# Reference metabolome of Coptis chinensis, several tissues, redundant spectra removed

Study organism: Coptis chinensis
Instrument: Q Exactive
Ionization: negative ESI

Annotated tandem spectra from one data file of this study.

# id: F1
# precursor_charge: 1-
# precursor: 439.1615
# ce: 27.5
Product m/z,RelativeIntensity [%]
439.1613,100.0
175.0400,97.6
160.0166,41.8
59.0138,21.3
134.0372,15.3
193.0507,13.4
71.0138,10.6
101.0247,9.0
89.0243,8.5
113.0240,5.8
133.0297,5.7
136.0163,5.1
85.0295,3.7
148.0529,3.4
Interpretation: C21H27O10-; most likely C21H28O10 as [M-H]-. No structure assigned. Class: Fatty Acyls. (p = 0.97).
Peaks:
- 59.0138: C2H3O2-
- 71.0138: C3H3O2-
- 89.0243: C3H5O3-
- 101.0247: C4H5O3-
- 113.0240: C5H5O3-
- 133.0297: C8H5O2-
- 134.0372: C8H6O2-•
- 175.0400: C10H7O3-
- 193.0507: C10H9O4-
- 439.1613: C21H27O10- (precursor)

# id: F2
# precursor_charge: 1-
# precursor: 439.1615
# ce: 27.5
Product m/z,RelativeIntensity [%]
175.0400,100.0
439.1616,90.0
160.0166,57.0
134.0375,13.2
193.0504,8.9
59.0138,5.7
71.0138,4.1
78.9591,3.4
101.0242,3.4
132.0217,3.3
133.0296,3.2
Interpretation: C21H27O10-; most likely C21H28O10 as [M-H]-. No structure assigned. Class: Fatty Acyls. (p = 0.98).
Peaks:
- 59.0138: C2H3O2-
- 71.0138: C3H3O2-
- 134.0375: C8H6O2-•
- 175.0400: C10H7O3-
- 193.0504: C10H9O4-
- 439.1616: C21H27O10- (precursor)

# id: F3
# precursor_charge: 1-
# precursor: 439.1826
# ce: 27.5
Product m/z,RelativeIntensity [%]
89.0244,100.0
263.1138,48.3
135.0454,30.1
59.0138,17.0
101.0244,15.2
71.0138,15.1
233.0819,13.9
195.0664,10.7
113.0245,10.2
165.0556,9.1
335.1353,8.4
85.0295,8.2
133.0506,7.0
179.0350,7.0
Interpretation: Composition C18H31O12-; not identified further. (p = 1.00).
Peaks:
- 59.0138: C2H3O2-
- 71.0138: C3H3O2-
- 85.0295: C4H5O2-
- 89.0244: C3H5O3-
- 101.0244: C4H5O3-
- 113.0245: C5H5O3-
- 133.0506: C5H9O4-
- 135.0454: C8H7O2-
- 165.0556: C9H9O3-
- 179.0350: C9H7O4-
- 195.0664: C10H11O4-
- 233.0819: C13H13O4-
- 263.1138: C11H19O7- loss of C7H12O5
- 335.1353: C14H23O9- loss of C4H8O3

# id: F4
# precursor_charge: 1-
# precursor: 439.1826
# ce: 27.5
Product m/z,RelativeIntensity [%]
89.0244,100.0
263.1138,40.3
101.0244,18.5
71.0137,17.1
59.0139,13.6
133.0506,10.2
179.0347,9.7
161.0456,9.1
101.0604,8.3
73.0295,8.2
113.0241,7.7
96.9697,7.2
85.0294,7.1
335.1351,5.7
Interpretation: Composition C18H31O12-; not identified further. (p = 1.00).
Peaks:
- 59.0139: C2H3O2-
- 71.0137: C3H3O2-
- 73.0295: C3H5O2-
- 85.0294: C4H5O2-
- 89.0244: C3H5O3-
- 101.0244: C4H5O3-
- 101.0604: C5H9O2-
- 113.0241: C5H5O3-
- 133.0506: C5H9O4-
- 161.0456: C6H9O5-
- 179.0347: C9H7O4-
- 263.1138: C11H19O7- loss of C7H12O5
- 335.1351: C14H23O9- loss of C4H8O3

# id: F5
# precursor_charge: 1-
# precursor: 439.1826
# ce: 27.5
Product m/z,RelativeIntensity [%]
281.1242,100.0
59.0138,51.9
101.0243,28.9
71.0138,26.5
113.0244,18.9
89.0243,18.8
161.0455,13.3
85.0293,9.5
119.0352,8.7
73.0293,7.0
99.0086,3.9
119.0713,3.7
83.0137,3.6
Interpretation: Composition C18H31O12-; not identified further. (p = 1.00).
Peaks:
- 59.0138: C2H3O2-
- 71.0138: C3H3O2-
- 73.0293: C3H5O2-
- 85.0293: C4H5O2-
- 89.0243: C3H5O3-
- 101.0243: C4H5O3-
- 113.0244: C5H5O3-
- 119.0352: C4H7O4-
- 161.0455: C6H9O5-
- 281.1242: C11H21O8- loss of C7H10O4

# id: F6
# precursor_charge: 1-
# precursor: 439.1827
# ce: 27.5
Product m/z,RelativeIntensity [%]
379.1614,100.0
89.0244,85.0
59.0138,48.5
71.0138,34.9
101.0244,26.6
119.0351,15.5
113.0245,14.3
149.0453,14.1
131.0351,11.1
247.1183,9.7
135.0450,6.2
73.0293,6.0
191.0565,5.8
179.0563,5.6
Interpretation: Composition C18H31O12-; not identified further. (p = 1.00).
Peaks:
- 59.0138: C2H3O2-
- 71.0138: C3H3O2-
- 73.0293: C3H5O2-
- 89.0244: C3H5O3-
- 101.0244: C4H5O3-
- 113.0245: C5H5O3-
- 119.0351: C4H7O4-
- 131.0351: C5H7O4-
- 135.0450: C8H7O2-
- 149.0453: C5H9O5-
- 179.0563: C6H11O6-
- 191.0565: C7H11O6-
- 247.1183: C11H19O6- loss of C7H12O6
- 379.1614: C16H27O10- loss of C2H4O2

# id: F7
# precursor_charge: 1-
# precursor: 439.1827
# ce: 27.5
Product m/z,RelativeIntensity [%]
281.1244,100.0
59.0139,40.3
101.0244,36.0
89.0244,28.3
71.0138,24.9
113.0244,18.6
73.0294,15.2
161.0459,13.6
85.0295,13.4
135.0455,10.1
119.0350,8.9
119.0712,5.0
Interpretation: Composition C18H31O12-; not identified further. (p = 1.00).
Peaks:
- 59.0139: C2H3O2-
- 71.0138: C3H3O2-
- 73.0294: C3H5O2-
- 85.0295: C4H5O2-
- 89.0244: C3H5O3-
- 101.0244: C4H5O3-
- 113.0244: C5H5O3-
- 119.0350: C4H7O4-
- 119.0712: C5H11O3-
- 135.0455: C8H7O2-
- 161.0459: C6H9O5-
- 281.1244: C11H21O8- loss of C7H10O4

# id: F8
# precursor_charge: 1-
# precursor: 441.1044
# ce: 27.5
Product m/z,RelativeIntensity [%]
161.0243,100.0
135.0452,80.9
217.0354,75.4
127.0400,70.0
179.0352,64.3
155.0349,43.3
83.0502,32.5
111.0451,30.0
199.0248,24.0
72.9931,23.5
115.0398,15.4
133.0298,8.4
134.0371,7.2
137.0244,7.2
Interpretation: C19H21O12-; most likely C19H22O12 as [M-H]-. No structure assigned. (p = 0.96).
Peaks:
- 72.9931: C2HO3-
- 83.0502: C5H7O-
- 111.0451: C6H7O2-
- 115.0398: C5H7O3-
- 127.0400: C6H7O3-
- 133.0298: C8H5O2-
- 135.0452: C8H7O2-
- 137.0244: C7H5O3-
- 155.0349: C7H7O4-
- 161.0243: C9H5O3-
- 179.0352: C9H7O4-
- 199.0248: C8H7O6-
- 217.0354: C8H9O7-

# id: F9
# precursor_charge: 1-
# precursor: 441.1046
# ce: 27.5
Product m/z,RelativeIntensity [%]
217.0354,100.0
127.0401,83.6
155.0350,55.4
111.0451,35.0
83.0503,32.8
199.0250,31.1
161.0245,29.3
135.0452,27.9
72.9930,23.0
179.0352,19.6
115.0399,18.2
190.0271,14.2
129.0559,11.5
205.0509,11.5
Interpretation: C19H21O12-; most likely C19H22O12 as [M-H]-. No structure assigned. (p = 0.98).
Peaks:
- 72.9930: C2HO3-
- 83.0503: C5H7O-
- 111.0451: C6H7O2-
- 115.0399: C5H7O3-
- 127.0401: C6H7O3-
- 129.0559: C6H9O3-
- 135.0452: C8H7O2-
- 155.0350: C7H7O4-
- 161.0245: C9H5O3-
- 179.0352: C9H7O4-
- 190.0271: C10H6O4-•
- 199.0250: C8H7O6-
- 205.0509: C11H9O4-
- 217.0354: C8H9O7-

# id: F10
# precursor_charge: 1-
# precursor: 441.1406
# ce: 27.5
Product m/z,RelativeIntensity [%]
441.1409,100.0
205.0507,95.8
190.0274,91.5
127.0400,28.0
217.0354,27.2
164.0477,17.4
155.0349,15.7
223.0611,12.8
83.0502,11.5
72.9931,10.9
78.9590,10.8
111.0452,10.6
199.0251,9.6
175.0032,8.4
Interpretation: Tentative composition C20H25O11-. (p = 0.89).
Peaks:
- 72.9931: C2HO3-
- 83.0502: C5H7O-
- 111.0452: C6H7O2-
- 127.0400: C6H7O3-
- 155.0349: C7H7O4-
- 164.0477: C9H8O3-•
- 190.0274: C10H6O4-•
- 199.0251: C8H7O6-
- 205.0507: C11H9O4-
- 217.0354: C8H9O7-
- 223.0611: C11H11O5-
- 441.1409: C20H25O11- (precursor)

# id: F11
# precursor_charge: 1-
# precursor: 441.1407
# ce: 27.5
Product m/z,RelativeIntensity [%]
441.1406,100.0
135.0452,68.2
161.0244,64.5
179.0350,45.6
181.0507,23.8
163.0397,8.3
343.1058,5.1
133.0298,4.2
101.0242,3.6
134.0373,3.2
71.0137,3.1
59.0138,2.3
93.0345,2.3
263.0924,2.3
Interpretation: C20H25O11-; most likely C20H26O11 as [M-H]-. No structure assigned. Class: Fatty Acyls. (p = 0.95).
Peaks:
- 71.0137: C3H3O2-
- 101.0242: C4H5O3-
- 133.0298: C8H5O2-
- 135.0452: C8H7O2-
- 161.0244: C9H5O3-
- 163.0397: C9H7O3-
- 179.0350: C9H7O4-
- 181.0507: C9H9O4-
- 441.1406: C20H25O11- (precursor)

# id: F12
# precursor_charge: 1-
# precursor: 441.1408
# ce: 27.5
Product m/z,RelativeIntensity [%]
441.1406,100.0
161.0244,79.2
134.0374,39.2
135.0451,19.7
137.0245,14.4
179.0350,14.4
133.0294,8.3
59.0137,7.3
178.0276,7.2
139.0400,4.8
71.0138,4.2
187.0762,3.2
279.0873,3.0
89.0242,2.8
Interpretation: C20H25O11-; most likely C20H26O11 as [M-H]-. No structure assigned. Class: Fatty Acyls. (p = 0.96).
Peaks:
- 59.0137: C2H3O2-
- 71.0138: C3H3O2-
- 133.0294: C8H5O2-
- 134.0374: C8H6O2-•
- 135.0451: C8H7O2-
- 137.0245: C7H5O3-
- 139.0400: C7H7O3-
- 161.0244: C9H5O3-
- 179.0350: C9H7O4-
- 187.0762: C12H11O2-
- 441.1406: C20H25O11- (precursor)

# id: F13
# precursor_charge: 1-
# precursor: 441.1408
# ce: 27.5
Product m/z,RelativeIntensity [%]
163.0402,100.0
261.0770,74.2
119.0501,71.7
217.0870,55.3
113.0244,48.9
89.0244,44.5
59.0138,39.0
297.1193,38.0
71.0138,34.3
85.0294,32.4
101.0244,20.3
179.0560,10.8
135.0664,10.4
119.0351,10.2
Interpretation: C20H25O11-; most likely C20H26O11 as [M-H]-. No structure assigned. (p = 0.84).
Peaks:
- 59.0138: C2H3O2-
- 71.0138: C3H3O2-
- 85.0294: C4H5O2-
- 89.0244: C3H5O3-
- 101.0244: C4H5O3-
- 113.0244: C5H5O3-
- 119.0351: C4H7O4-
- 119.0501: C8H7O-
- 135.0664: C5H11O4-
- 163.0402: C9H7O3-
- 179.0560: C6H11O6-
- 217.0870: C13H13O3-
- 261.0770: C14H13O5- loss of C6H12O6

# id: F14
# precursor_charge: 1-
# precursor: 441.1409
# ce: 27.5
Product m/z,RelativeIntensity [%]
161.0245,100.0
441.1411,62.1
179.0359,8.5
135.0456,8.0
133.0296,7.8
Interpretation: C20H25O11-; most likely C20H26O11 as [M-H]-. No structure assigned. Class: Fatty Acyls. (p = 0.97).
Peaks:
- 133.0296: C8H5O2-
- 135.0456: C8H7O2-
- 161.0245: C9H5O3-
- 179.0359: C9H7O4-
- 441.1411: C20H25O11- (precursor)

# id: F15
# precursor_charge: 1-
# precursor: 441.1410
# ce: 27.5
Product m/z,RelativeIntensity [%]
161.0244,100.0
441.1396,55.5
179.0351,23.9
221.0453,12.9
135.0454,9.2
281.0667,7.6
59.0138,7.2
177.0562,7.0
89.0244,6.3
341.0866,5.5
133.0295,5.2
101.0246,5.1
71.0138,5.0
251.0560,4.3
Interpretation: C20H25O11-; most likely C20H26O11 as [M-H]-. No structure assigned. Class: Fatty Acyls. (p = 0.99).
Peaks:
- 59.0138: C2H3O2-
- 71.0138: C3H3O2-
- 89.0244: C3H5O3-
- 101.0246: C4H5O3-
- 133.0295: C8H5O2-
- 135.0454: C8H7O2-
- 161.0244: C9H5O3-
- 177.0562: C10H9O3-
- 179.0351: C9H7O4-
- 221.0453: C11H9O5-
- 251.0560: C12H11O6- loss of C8H14O5
- 281.0667: C13H13O7- loss of C7H12O4
- 341.0866: C15H17O9- loss of C5H8O2
- 441.1396: C20H25O11- (precursor)

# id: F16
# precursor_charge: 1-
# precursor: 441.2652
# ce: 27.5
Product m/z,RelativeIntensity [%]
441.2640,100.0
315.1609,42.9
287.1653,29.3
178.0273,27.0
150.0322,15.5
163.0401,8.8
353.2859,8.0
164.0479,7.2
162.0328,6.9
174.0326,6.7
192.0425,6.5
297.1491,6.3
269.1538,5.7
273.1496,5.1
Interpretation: C27H37O5-; most likely C27H38O5 as [M-H]-. No structure assigned. (p = 0.98).
Peaks:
- 150.0322: C8H6O3-•
- 162.0328: C9H6O3-•
- 163.0401: C9H7O3-
- 164.0479: C9H8O3-•
- 174.0326: C10H6O3-•
- 178.0273: C9H6O4-•
- 192.0425: C10H8O4-•
- 269.1538: C18H21O2- loss of C9H16O3
- 273.1496: C17H21O3- loss of C10H16O2
- 287.1653: C18H23O3- loss of C9H14O2
- 297.1491: C19H21O3- loss of C8H16O2
- 315.1609: C19H23O4- loss of C8H14O
- 353.2859: C25H37O- loss of C2O4
- 441.2640: C27H37O5- (precursor)

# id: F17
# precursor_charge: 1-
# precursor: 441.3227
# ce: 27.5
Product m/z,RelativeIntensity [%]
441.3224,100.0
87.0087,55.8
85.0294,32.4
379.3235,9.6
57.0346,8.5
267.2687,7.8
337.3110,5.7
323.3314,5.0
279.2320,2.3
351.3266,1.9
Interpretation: Composition C25H45O6-; not identified further. (p = 0.96).
Peaks:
- 57.0346: C3H5O-
- 85.0294: C4H5O2-
- 87.0087: C3H3O3-
- 267.2687: C18H35O- loss of C7H10O5
- 279.2320: C18H31O2- loss of C7H14O4
- 323.3314: C22H43O- loss of C3H2O5
- 337.3110: C22H41O2- loss of C3H4O4
- 379.3235: C24H43O3- loss of CH2O3
- 441.3224: C25H45O6- (precursor)

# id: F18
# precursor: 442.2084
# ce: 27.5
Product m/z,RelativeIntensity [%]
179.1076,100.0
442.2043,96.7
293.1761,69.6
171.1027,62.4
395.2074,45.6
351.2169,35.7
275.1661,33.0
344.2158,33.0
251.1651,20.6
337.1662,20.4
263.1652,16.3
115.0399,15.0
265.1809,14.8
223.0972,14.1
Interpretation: No annotation.

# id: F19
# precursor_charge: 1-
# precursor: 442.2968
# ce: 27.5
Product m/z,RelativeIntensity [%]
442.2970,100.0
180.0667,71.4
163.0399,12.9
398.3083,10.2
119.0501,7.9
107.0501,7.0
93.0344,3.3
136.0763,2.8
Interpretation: Composition C27H40NO4-; not identified further. Class: Carboxylic acids and derivatives. (p = 1.00).
Peaks:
- 93.0344: C6H5O-
- 107.0501: C7H7O-
- 119.0501: C8H7O-
- 163.0399: C9H7O3-
- 180.0667: C9H10NO3-
- 398.3083: C26H40NO2- loss of CO2
- 442.2970: C27H40NO4- (precursor)

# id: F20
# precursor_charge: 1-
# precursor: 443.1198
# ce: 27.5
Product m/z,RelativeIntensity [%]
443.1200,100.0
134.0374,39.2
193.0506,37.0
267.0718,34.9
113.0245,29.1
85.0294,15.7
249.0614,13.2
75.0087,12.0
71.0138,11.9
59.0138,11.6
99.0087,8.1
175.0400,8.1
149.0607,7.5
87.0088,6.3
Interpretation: Composition C19H23O12-; not identified further. Class: Organooxygen compounds. (p = 1.00).
Peaks:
- 59.0138: C2H3O2-
- 71.0138: C3H3O2-
- 75.0087: C2H3O3-
- 85.0294: C4H5O2-
- 87.0088: C3H3O3-
- 99.0087: C4H3O3-
- 113.0245: C5H5O3-
- 134.0374: C8H6O2-•
- 149.0607: C9H9O2-
- 175.0400: C10H7O3-
- 193.0506: C10H9O4-
- 249.0614: C9H13O8- loss of C10H10O4
- 267.0718: C9H15O9- loss of C10H8O3
- 443.1200: C19H23O12- (precursor)

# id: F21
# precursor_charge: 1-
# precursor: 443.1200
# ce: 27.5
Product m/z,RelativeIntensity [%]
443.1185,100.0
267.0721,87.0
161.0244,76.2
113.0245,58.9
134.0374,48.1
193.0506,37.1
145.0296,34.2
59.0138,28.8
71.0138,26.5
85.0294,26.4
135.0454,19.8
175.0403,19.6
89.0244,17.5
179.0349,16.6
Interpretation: Composition C19H23O12-; not identified further. Class: Organooxygen compounds. (p = 1.00).
Peaks:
- 59.0138: C2H3O2-
- 71.0138: C3H3O2-
- 85.0294: C4H5O2-
- 89.0244: C3H5O3-
- 113.0245: C5H5O3-
- 134.0374: C8H6O2-•
- 135.0454: C8H7O2-
- 145.0296: C9H5O2-
- 161.0244: C9H5O3-
- 175.0403: C10H7O3-
- 179.0349: C9H7O4-
- 193.0506: C10H9O4-
- 267.0721: C9H15O9- loss of C10H8O3
- 443.1185: C19H23O12- (precursor)

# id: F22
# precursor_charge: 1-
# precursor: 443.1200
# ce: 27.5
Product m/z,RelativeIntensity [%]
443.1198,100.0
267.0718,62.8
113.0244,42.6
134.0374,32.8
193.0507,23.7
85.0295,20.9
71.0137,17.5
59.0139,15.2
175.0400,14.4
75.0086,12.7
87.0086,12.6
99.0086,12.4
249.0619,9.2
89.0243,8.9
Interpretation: Composition C19H23O12-; not identified further. Class: Organooxygen compounds. (p = 1.00).
Peaks:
- 59.0139: C2H3O2-
- 71.0137: C3H3O2-
- 75.0086: C2H3O3-
- 85.0295: C4H5O2-
- 87.0086: C3H3O3-
- 89.0243: C3H5O3-
- 99.0086: C4H3O3-
- 113.0244: C5H5O3-
- 134.0374: C8H6O2-•
- 175.0400: C10H7O3-
- 193.0507: C10H9O4-
- 249.0619: C9H13O8- loss of C10H10O4
- 267.0718: C9H15O9- loss of C10H8O3
- 443.1198: C19H23O12- (precursor)

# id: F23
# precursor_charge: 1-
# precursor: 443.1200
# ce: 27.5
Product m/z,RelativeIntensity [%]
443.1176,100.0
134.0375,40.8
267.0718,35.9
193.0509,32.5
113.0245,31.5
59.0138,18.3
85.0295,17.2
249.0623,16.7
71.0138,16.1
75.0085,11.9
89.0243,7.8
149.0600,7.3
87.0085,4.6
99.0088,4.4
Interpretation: Composition C19H23O12-; not identified further. Class: Organooxygen compounds. (p = 1.00).
Peaks:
- 59.0138: C2H3O2-
- 71.0138: C3H3O2-
- 75.0085: C2H3O3-
- 85.0295: C4H5O2-
- 87.0085: C3H3O3-
- 89.0243: C3H5O3-
- 99.0088: C4H3O3-
- 113.0245: C5H5O3-
- 134.0375: C8H6O2-•
- 149.0600: C9H9O2-
- 193.0509: C10H9O4-
- 249.0623: C9H13O8- loss of C10H10O4
- 267.0718: C9H15O9- loss of C10H8O3
- 443.1176: C19H23O12- (precursor)

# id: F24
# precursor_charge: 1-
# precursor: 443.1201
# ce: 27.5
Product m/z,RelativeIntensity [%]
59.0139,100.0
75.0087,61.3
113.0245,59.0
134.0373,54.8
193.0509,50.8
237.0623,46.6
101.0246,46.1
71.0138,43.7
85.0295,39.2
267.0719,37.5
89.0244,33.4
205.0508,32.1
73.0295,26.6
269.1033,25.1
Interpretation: Composition C19H23O12-; not identified further. Class: Organooxygen compounds. (p = 1.00).
Peaks:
- 59.0139: C2H3O2-
- 71.0138: C3H3O2-
- 73.0295: C3H5O2-
- 75.0087: C2H3O3-
- 85.0295: C4H5O2-
- 89.0244: C3H5O3-
- 101.0246: C4H5O3-
- 113.0245: C5H5O3-
- 134.0373: C8H6O2-•
- 193.0509: C10H9O4-
- 205.0508: C11H9O4-
- 237.0623: C8H13O8-
- 267.0719: C9H15O9- loss of C10H8O3
- 269.1033: C13H17O6- loss of C6H6O6

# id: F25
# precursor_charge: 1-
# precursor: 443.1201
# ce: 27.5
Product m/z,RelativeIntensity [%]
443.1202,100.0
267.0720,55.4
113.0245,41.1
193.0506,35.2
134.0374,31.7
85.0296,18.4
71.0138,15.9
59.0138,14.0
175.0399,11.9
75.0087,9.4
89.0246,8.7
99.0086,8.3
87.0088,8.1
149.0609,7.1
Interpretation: Composition C19H23O12-; not identified further. Class: Organooxygen compounds. (p = 1.00).
Peaks:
- 59.0138: C2H3O2-
- 71.0138: C3H3O2-
- 75.0087: C2H3O3-
- 85.0296: C4H5O2-
- 87.0088: C3H3O3-
- 89.0246: C3H5O3-
- 99.0086: C4H3O3-
- 113.0245: C5H5O3-
- 134.0374: C8H6O2-•
- 149.0609: C9H9O2-
- 175.0399: C10H7O3-
- 193.0506: C10H9O4-
- 267.0720: C9H15O9- loss of C10H8O3
- 443.1202: C19H23O12- (precursor)

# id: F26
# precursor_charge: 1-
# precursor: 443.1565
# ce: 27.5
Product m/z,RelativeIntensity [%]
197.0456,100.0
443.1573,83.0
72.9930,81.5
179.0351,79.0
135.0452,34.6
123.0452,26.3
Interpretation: C20H27O11-; most likely C20H28O11 as [M-H]-. No structure assigned. (p = 0.99).
Peaks:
- 72.9930: C2HO3-
- 123.0452: C7H7O2-
- 135.0452: C8H7O2-
- 179.0351: C9H7O4-
- 197.0456: C9H9O5-
- 443.1573: C20H27O11- (precursor)
Structure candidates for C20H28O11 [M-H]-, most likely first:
- CC(=CCO)COC1OC(COC(=O)C(O)Cc2ccc(O)c(O)c2)C(O)C(O)C1O (in silico) 18%
- other 82%

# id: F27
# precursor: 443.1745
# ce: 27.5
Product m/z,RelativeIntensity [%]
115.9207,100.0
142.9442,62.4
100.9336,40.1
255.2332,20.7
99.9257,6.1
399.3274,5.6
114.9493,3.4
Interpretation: Unassigned.

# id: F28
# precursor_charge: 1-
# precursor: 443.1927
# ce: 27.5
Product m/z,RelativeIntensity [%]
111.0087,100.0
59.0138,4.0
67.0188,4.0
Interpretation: Composition C21H31O10-; not identified further. (p = 0.98).
Peaks:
- 59.0138: C2H3O2-
- 67.0188: C4H3O-
- 111.0087: C5H3O3-

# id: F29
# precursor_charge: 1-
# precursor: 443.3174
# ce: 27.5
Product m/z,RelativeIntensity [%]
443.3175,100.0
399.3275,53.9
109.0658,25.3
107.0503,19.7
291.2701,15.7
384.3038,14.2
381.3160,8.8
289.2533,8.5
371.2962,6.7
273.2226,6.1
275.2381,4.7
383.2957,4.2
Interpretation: C28H43O4-; most likely C28H44O4 as [M-H]-. No structure assigned. Class: Steroids and steroid derivatives. (p = 0.98).
Peaks:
- 107.0503: C7H7O-
- 109.0658: C7H9O-
- 273.2226: C19H29O- loss of C9H14O3
- 275.2381: C19H31O- loss of C9H12O3
- 289.2533: C20H33O- loss of C8H10O3
- 291.2701: C20H35O- loss of C8H8O3
- 371.2962: C25H39O2- loss of C3H4O2
- 381.3160: C27H41O- loss of CH2O3
- 383.2957: C26H39O2- loss of C2H4O2
- 384.3038: C26H40O2-•
- 399.3275: C27H43O2- loss of CO2
- 443.3175: C28H43O4- (precursor)

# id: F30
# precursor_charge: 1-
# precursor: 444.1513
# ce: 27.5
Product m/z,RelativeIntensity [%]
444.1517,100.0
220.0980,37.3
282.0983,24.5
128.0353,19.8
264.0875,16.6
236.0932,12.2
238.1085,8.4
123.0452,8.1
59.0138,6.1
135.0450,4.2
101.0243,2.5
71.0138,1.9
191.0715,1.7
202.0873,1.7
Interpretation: Composition C19H26NO11-; not identified further. Class: Carboxylic acids and derivatives. (p = 1.00).
Peaks:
- 59.0138: C2H3O2-
- 71.0138: C3H3O2-
- 101.0243: C4H5O3-
- 123.0452: C7H7O2-
- 128.0353: C5H6NO3-
- 135.0450: C8H7O2-
- 191.0715: C11H11O3-
- 202.0873: C12H12NO2-
- 220.0980: C12H14NO3-
- 236.0932: C12H14NO4-
- 238.1085: C12H16NO4-
- 264.0875: C13H14NO5- loss of C6H12O6
- 282.0983: C13H16NO6- loss of C6H10O5
- 444.1517: C19H26NO11- (precursor)
